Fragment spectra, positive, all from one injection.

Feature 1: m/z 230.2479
128.1434 [1000] "C8H18N+ (C6H14O lost)",
132.1384 [102] "C7H18NO+ (C7H14 lost)",
170.1906 [92] "C11H24N+ (C3H8O lost)",
230.2484 [85] "C14H32NO+ (precursor)"
Result: The ion is C14H32NO+. (p = 0.99). RT 21.7 min.

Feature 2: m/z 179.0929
95.0602 [124] "C5H7N2+ (C3H4N2O lost)",
137.0822 [1000] "C6H9N4+ (C2H2O lost)",
179.0922 [107] "C8H11N4O+ (precursor)"
Result: The ion is C8H11N4O+. (p = 1.00). RT 25.4 min.

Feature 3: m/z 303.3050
81.0697 [233] "C6H9+",
93.0697 [175] "C7H9+",
95.0854 [309] "C7H11+",
107.0854 [217] "C8H11+ (C14H28 lost)",
109.1010 [225] "C8H13+ (C14H26 lost)",
121.1011 [488] "C9H13+ (C13H26 lost)",
135.1168 [652] "C10H15+ (C12H24 lost)",
149.1325 [432] "C11H17+ (C11H22 lost)",
163.1482 [246] "C12H19+ (C10H20 lost)",
303.3047 [1000] "C22H39+ (precursor)"
Result: The ion is C22H39+. (p = 1.00). RT 22.2 min.
Chance of each structure for C22H38 [M+H]+: CCC=CCC=CCC=CCC=CCCCCCCCCC (in silico): 0.11; other: 0.89

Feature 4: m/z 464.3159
278.1542 [276] "C19H20NO+ (C11H22O2 lost)",
320.1656 [248],
320.2017 [333],
335.2240 [363] "C23H29NO+•",
352.1911 [1000] "C22H26NO3+ (C8H16 lost)",
353.1944 [428],
362.2480 [288] "C25H32NO+ (C5H10O2 lost)",
377.2711 [247] "C26H35NO+•",
408.2537 [335] "C26H34NO3+ (C4H8 lost)",
464.3164 [583] "C30H42NO3+ (precursor)"
Result: The ion is C30H42NO3+. (p = 0.92). RT 21.2 min.

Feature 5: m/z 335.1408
251.0468 [1000] "C12H12O4P+ (C6H12 lost)",
293.0940 [124] "C15H18O4P+ (C3H6 lost)"
Result: C18H24O4P+; most likely C18H23O4P as [M+H]+. No structure assigned. Class: Organic phosphoric acids and derivatives. (p = 0.98). RT 21.9 min.
Chance of each structure for C18H23O4P [M+H]+: bis(2-propan-2-ylphenyl) hydrogen phosphate, CC(C)c1ccccc1OP(=O)(O)Oc1ccccc1C(C)C: 0.06; bis(4-propan-2-ylphenyl) hydrogen phosphate, CC(C)c1ccc(OP(=O)(O)Oc2ccc(C(C)C)cc2)cc1: 0.06; bis(3-propan-2-ylphenyl) hydrogen phosphate, CC(C)c1cccc(OP(=O)(O)Oc2cccc(C(C)C)c2)c1: 0.06; other: 0.82

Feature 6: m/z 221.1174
137.0596 [146] "C8H9O2+ (C5H8O lost)",
149.0236 [167] "C8H5O3+ (C5H12 lost)",
161.0958 [151] "C11H13O+ (C2H4O2 lost)",
165.0548 [978] "C9H9O3+ (C4H8 lost)",
175.0757 [103] "C11H11O2+ (C2H6O lost)",
175.1123 [171] "C12H15O+ (CH2O2 lost)",
179.1068 [1000] "C11H15O2+ (C2H2O lost)",
193.1222 [127] "C12H17O2+ (CO lost)",
203.1072 [173] "C13H15O2+ (H2O lost)",
221.1178 [989] "C13H17O3+ (precursor)"
Result: The ion is C13H17O3+. (p = 1.00). RT 25.5 min.

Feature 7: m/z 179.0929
95.0602 [129] "C5H7N2+ (C3H4N2O lost)",
137.0822 [1000] "C6H9N4+ (C2H2O lost)",
179.0919 [112] "C8H11N4O+ (precursor)"
Result: The ion is C8H11N4O+. (p = 1.00). RT 25.4 min.

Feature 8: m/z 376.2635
277.1461 [401] "C19H19NO+•",
304.1697 [308] "C21H22NO+ (C5H12 lost)",
309.1358 [90],
319.1932 [1000] "C22H25NO+•",
320.2008 [332] "C22H26NO+ (C4H8 lost)",
344.2371 [65] "C25H30N+ (CH4O lost)",
346.2166 [548] "C24H28NO+ (C2H6 lost)",
351.1830 [348],
361.2402 [885] "C25H31NO+•",
376.2637 [973] "C26H34NO+ (precursor)"
Result: The ion is C26H34NO+. (p = 0.98). RT 21.0 min.

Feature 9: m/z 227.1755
83.0852 [44] "C6H11+ (C6H12N2O2 lost)",
100.1118 [1000] "C6H14N+ (C6H9NO2 lost)",
199.1114 [42],
209.1648 [334] "C12H21N2O+ (H2O lost)",
227.1753 [698] "C12H23N2O2+ (precursor)"
Result: The ion is C12H23N2O2+. (p = 1.00). RT 25.5 min.

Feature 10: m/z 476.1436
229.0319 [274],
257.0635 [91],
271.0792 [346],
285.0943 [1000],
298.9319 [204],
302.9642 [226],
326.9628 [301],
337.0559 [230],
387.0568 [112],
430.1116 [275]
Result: No annotation. RT 24.9 min.

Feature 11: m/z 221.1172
121.0642 [75] "C8H9O+ (C5H8O2 lost)",
137.0597 [108] "C8H9O2+ (C5H8O lost)",
149.0232 [179] "C8H5O3+ (C5H12 lost)",
161.0957 [168] "C11H13O+ (C2H4O2 lost)",
165.0547 [772] "C9H9O3+ (C4H8 lost)",
175.1121 [135] "C12H15O+ (CH2O2 lost)",
179.1069 [832] "C11H15O2+ (C2H2O lost)",
193.1227 [120] "C12H17O2+ (CO lost)",
203.1064 [146] "C13H15O2+ (H2O lost)",
221.1164 [1000] "C13H17O3+ (precursor)"
Result: The ion is C13H17O3+. (p = 1.00). RT 25.6 min.

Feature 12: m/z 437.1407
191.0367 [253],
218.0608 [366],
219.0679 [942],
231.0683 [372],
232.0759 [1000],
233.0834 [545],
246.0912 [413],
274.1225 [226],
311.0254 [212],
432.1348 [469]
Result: No annotation. RT 24.9 min.

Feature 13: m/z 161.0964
91.0533 [22] "C7H7+ (C4H6O lost)",
105.0697 [113] "C8H9+ (C3H4O lost)",
119.0855 [41] "C9H11+ (C2H2O lost)",
120.0546 [18],
131.0847 [18] "C10H11+ (CH2O lost)",
133.0647 [61] "C9H9O+ (C2H4 lost)",
133.1011 [137] "C10H13+ (CO lost)",
143.0858 [34] "C11H11+ (H2O lost)",
146.0727 [41] "C10H10O+•",
161.0961 [1000] "C11H13O+ (precursor)"
Result: The ion is C11H13O+. (p = 1.00). RT 25.6 min.

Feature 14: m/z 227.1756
83.0852 [44] "C6H11+ (C6H12N2O2 lost)",
100.1119 [1000] "C6H14N+ (C6H9NO2 lost)",
209.1649 [410] "C12H21N2O+ (H2O lost)",
227.1754 [706] "C12H23N2O2+ (precursor)"
Result: The ion is C12H23N2O2+. (p = 1.00). RT 25.2 min.

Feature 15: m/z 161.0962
91.0540 [20] "C7H7+ (C4H6O lost)",
105.0697 [130] "C8H9+ (C3H4O lost)",
119.0855 [47] "C9H11+ (C2H2O lost)",
120.0553 [20],
121.0643 [21] "C8H9O+ (C3H4 lost)",
133.0648 [93] "C9H9O+ (C2H4 lost)",
133.1012 [157] "C10H13+ (CO lost)",
143.0855 [24] "C11H11+ (H2O lost)",
146.0726 [43] "C10H10O+•",
161.0960 [1000] "C11H13O+ (precursor)"
Result: The ion is C11H13O+. Possibly formed in the source. (p = 1.00). RT 25.2 min.

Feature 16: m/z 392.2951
173.1199 [57],
280.1699 [727] "C19H22NO+ (C8H16 lost)",
335.2245 [36],
336.2326 [882] "C23H30NO+ (C4H8 lost)",
392.2953 [1000] "C27H38NO+ (precursor)"
Result: C27H38NO+; most likely C27H37NO as [M+H]+. No structure assigned. (p = 0.81). RT 21.7 min.

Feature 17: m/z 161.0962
91.0538 [20] "C7H7+ (C4H6O lost)",
105.0697 [117] "C8H9+ (C3H4O lost)",
115.0535 [15] "C9H7+ (C2H6O lost)",
119.0854 [39] "C9H11+ (C2H2O lost)",
120.0549 [17],
133.0647 [77] "C9H9O+ (C2H4 lost)",
133.1012 [152] "C10H13+ (CO lost)",
143.0852 [25] "C11H11+ (H2O lost)",
146.0729 [44] "C10H10O+•",
161.0960 [1000] "C11H13O+ (precursor)"
Result: The ion is C11H13O+. (p = 1.00). RT 25.6 min.

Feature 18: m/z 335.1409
251.0468 [1000] "C12H12O4P+ (C6H12 lost)",
293.0936 [144] "C15H18O4P+ (C3H6 lost)"
Result: C18H24O4P+; most likely C18H23O4P as [M+H]+. No structure assigned. Class: Organic phosphoric acids and derivatives. (p = 0.98). RT 22.0 min.
Chance of each structure for C18H23O4P [M+H]+: bis(2-propan-2-ylphenyl) hydrogen phosphate, CC(C)c1ccccc1OP(=O)(O)Oc1ccccc1C(C)C: 0.06; bis(4-propan-2-ylphenyl) hydrogen phosphate, CC(C)c1ccc(OP(=O)(O)Oc2ccc(C(C)C)cc2)cc1: 0.06; bis(3-propan-2-ylphenyl) hydrogen phosphate, CC(C)c1cccc(OP(=O)(O)Oc2cccc(C(C)C)c2)c1: 0.06; other: 0.82

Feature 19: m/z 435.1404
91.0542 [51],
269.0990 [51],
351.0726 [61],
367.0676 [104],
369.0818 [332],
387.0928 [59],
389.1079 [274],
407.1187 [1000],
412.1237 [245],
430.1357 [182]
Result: Unknown. RT 25.0 min.

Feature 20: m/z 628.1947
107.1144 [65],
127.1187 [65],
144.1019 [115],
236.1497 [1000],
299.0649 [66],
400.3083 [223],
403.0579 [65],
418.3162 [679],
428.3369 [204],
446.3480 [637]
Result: No confident match or formula. RT 21.7 min.

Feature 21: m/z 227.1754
100.1118 [1000] "C6H14N+ (C6H9NO2 lost)",
209.1647 [387] "C12H21N2O+ (H2O lost)",
227.1752 [704] "C12H23N2O2+ (precursor)"
Result: The ion is C12H23N2O2+. (p = 1.00). RT 25.1 min.

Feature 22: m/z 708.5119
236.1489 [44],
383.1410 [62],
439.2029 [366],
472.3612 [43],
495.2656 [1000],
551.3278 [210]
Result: Unassigned. RT 22.9 min.

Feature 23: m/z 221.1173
133.1010 [82] "C10H13+ (C3H4O3 lost)",
137.0595 [133] "C8H9O2+ (C5H8O lost)",
161.0955 [148] "C11H13O+ (C2H4O2 lost)",
163.0389 [72] "C9H7O3+ (C4H10 lost)",
165.0546 [796] "C9H9O3+ (C4H8 lost)",
175.1121 [145] "C12H15O+ (CH2O2 lost)",
179.1066 [732] "C11H15O2+ (C2H2O lost)",
193.1224 [87] "C12H17O2+ (CO lost)",
203.1065 [155] "C13H15O2+ (H2O lost)",
221.1172 [1000] "C13H17O3+ (precursor)"
Result: The ion is C13H17O3+. (p = 1.00). RT 25.1 min.

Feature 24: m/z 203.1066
133.1014 [46] "C10H13+ (C3H2O2 lost)",
143.0858 [38] "C11H11+ (C2H4O2 lost)",
147.0805 [43] "C10H11O+ (C3H4O lost)",
157.1013 [76] "C12H13+ (CH2O2 lost)",
161.0605 [34],
161.0962 [821] "C11H13O+ (C2H2O lost)",
175.0754 [77] "C11H11O2+ (C2H4 lost)",
175.1117 [197] "C12H15O+ (CO lost)",
185.0962 [57] "C13H13O+ (H2O lost)",
203.1062 [1000] "C13H15O2+ (precursor)"
Result: The ion is C13H15O2+. (p = 1.00). RT 25.2 min.

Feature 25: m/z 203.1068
133.1008 [44] "C10H13+ (C3H2O2 lost)",
147.0798 [63] "C10H11O+ (C3H4O lost)",
147.1164 [46] "C11H15+ (C2O2 lost)",
157.1015 [107] "C12H13+ (CH2O2 lost)",
161.0961 [736] "C11H13O+ (C2H2O lost)",
175.0754 [85] "C11H11O2+ (C2H4 lost)",
175.1116 [220] "C12H15O+ (CO lost)",
185.0606 [35],
185.0965 [48] "C13H13O+ (H2O lost)",
203.1061 [1000] "C13H15O2+ (precursor)"
Result: The ion is C13H15O2+. (p = 1.00). RT 25.5 min.

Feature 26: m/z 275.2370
95.0854 [28] "C7H11+ (C12H20O lost)",
109.1009 [18] "C8H13+ (C11H18O lost)",
121.1014 [15] "C9H13+ (C10H18O lost)",
135.1166 [22] "C10H15+ (C9H16O lost)",
137.1322 [16] "C10H17+ (C9H14O lost)",
147.1167 [15] "C11H15+ (C8H16O lost)",
165.1272 [20] "C11H17O+ (C8H14 lost)",
201.1641 [23] "C15H21+ (C4H10O lost)",
257.2266 [66] "C19H29+ (H2O lost)",
275.2370 [1000] "C19H31O+ (precursor)"
Result: The ion is C19H31O+. (p = 1.00). RT 21.0 min.

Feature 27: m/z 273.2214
109.1012 [53] "C8H13+ (C11H16O lost)",
147.1170 [172] "C11H15+ (C8H14O lost)",
161.1327 [62] "C12H17+ (C7H12O lost)",
199.1481 [49] "C15H19+ (C4H10O lost)",
205.1590 [75] "C14H21O+ (C5H8 lost)",
217.1588 [78] "C15H21O+ (C4H8 lost)",
245.2268 [124] "C18H29+ (CO lost)",
255.2112 [93] "C19H27+ (H2O lost)",
258.1979 [105] "C18H26O+•",
273.2217 [1000] "C19H29O+ (precursor)"
Result: The ion is C19H29O+. (p = 1.00). RT 20.6 min.

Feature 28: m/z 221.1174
133.1013 [102] "C10H13+ (C3H4O3 lost)",
137.0599 [124] "C8H9O2+ (C5H8O lost)",
149.0233 [147] "C8H5O3+ (C5H12 lost)",
161.0961 [162] "C11H13O+ (C2H4O2 lost)",
165.0547 [929] "C9H9O3+ (C4H8 lost)",
175.1113 [155] "C12H15O+ (CH2O2 lost)",
179.1069 [903] "C11H15O2+ (C2H2O lost)",
193.1228 [94] "C12H17O2+ (CO lost)",
203.1062 [170] "C13H15O2+ (H2O lost)",
221.1175 [1000] "C13H17O3+ (precursor)"
Result: The ion is C13H17O3+. (p = 1.00). RT 25.3 min.

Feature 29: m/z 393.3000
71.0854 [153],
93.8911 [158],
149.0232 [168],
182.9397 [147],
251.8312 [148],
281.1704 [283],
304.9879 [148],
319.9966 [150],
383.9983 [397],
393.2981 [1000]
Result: Unknown. RT 22.1 min.

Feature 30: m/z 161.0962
105.0697 [114] "C8H9+ (C3H4O lost)",
117.0698 [18] "C9H9+ (C2H4O lost)",
119.0854 [36] "C9H11+ (C2H2O lost)",
120.0554 [29],
121.0643 [17] "C8H9O+ (C3H4 lost)",
133.0647 [67] "C9H9O+ (C2H4 lost)",
133.1012 [148] "C10H13+ (CO lost)",
143.0852 [27] "C11H11+ (H2O lost)",
146.0721 [43] "C10H10O+•",
161.0960 [1000] "C11H13O+ (precursor)"
Result: The ion is C11H13O+. (p = 1.00). RT 25.5 min.

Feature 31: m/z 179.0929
95.0601 [110] "C5H7N2+ (C3H4N2O lost)",
137.0820 [1000] "C6H9N4+ (C2H2O lost)",
179.0922 [90] "C8H11N4O+ (precursor)"
Result: The ion is C8H11N4O+. (p = 1.00). RT 25.1 min.

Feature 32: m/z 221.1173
137.0598 [115] "C8H9O2+ (C5H8O lost)",
149.0232 [107] "C8H5O3+ (C5H12 lost)",
161.0956 [193] "C11H13O+ (C2H4O2 lost)",
165.0546 [807] "C9H9O3+ (C4H8 lost)",
175.0756 [90] "C11H11O2+ (C2H6O lost)",
175.1112 [160] "C12H15O+ (CH2O2 lost)",
179.1065 [889] "C11H15O2+ (C2H2O lost)",
193.1216 [98] "C12H17O2+ (CO lost)",
203.1062 [149] "C13H15O2+ (H2O lost)",
221.1158 [1000] "C13H17O3+ (precursor)"
Result: The ion is C13H17O3+. (p = 1.00). RT 25.5 min.

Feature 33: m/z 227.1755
100.1118 [1000] "C6H14N+ (C6H9NO2 lost)",
209.1648 [365] "C12H21N2O+ (H2O lost)",
227.1753 [691] "C12H23N2O2+ (precursor)"
Result: The ion is C12H23N2O2+. (p = 1.00). RT 25.1 min.

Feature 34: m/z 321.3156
69.0697 [415] "C5H9+",
81.0698 [358] "C6H9+",
83.0854 [575] "C6H11+",
95.0854 [543] "C7H11+",
97.1010 [652] "C7H13+",
109.1011 [457] "C8H13+",
111.1167 [339] "C8H15+",
135.1169 [258] "C10H15+ (C12H26O lost)",
303.3049 [340] "C22H39+ (H2O lost)",
321.3152 [1000] "C22H41O+ (precursor)"
Result: The ion is C22H41O+. (p = 0.99). RT 22.2 min.

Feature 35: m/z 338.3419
69.0697 [531] "C5H9+",
83.0854 [911] "C6H11+",
95.0853 [581] "C7H11+",
97.1010 [1000] "C7H13+",
111.1168 [523] "C8H15+",
114.0913 [495] "C6H12NO+",
135.1169 [753] "C10H15+",
149.1326 [497] "C11H17+ (C11H27NO lost)",
303.3047 [481] "C22H39+ (H2O + NH3 lost)",
338.3421 [563] "C22H44NO+ (precursor)"
Result: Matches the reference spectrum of FA 22:1 amide: C22H43NO, ion [M+H]+. The chain is known only by its carbons and double bonds. Class: fatty acid amide. RT 21.3 min.

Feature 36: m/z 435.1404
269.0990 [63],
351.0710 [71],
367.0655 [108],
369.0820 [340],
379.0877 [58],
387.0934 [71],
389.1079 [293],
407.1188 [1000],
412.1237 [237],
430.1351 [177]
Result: No confident match or formula. RT 25.0 min.

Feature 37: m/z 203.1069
119.0853 [39] "C9H11+ (C4H4O2 lost)",
143.0846 [38] "C11H11+ (C2H4O2 lost)",
147.0800 [44] "C10H11O+ (C3H4O lost)",
157.1017 [87] "C12H13+ (CH2O2 lost)",
161.0961 [781] "C11H13O+ (C2H2O lost)",
175.0751 [77] "C11H11O2+ (C2H4 lost)",
175.1119 [180] "C12H15O+ (CO lost)",
185.0954 [55] "C13H13O+ (H2O lost)",
203.1061 [1000] "C13H15O2+ (precursor)"
Result: The ion is C13H15O2+. (p = 1.00). RT 25.2 min.

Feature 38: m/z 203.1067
133.1003 [53] "C10H13+ (C3H2O2 lost)",
143.0846 [43] "C11H11+ (C2H4O2 lost)",
147.0794 [38] "C10H11O+ (C3H4O lost)",
157.1014 [94] "C12H13+ (CH2O2 lost)",
159.1167 [38] "C12H15+ (CO2 lost)",
161.0962 [841] "C11H13O+ (C2H2O lost)",
175.0737 [52],
175.1120 [218] "C12H15O+ (CO lost)",
185.0953 [40] "C13H13O+ (H2O lost)",
203.1060 [1000] "C13H15O2+ (precursor)"
Result: The ion is C13H15O2+. (p = 1.00). RT 25.3 min.

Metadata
Source given for the study: environmental samples
Mass spectrometer: Q Exactive
Preparation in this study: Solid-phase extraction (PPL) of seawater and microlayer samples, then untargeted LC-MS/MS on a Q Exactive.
Extract: solid-phase extraction (PPL)
Setting: seaspray mesocosm
Material: dissolved organic matter
Title: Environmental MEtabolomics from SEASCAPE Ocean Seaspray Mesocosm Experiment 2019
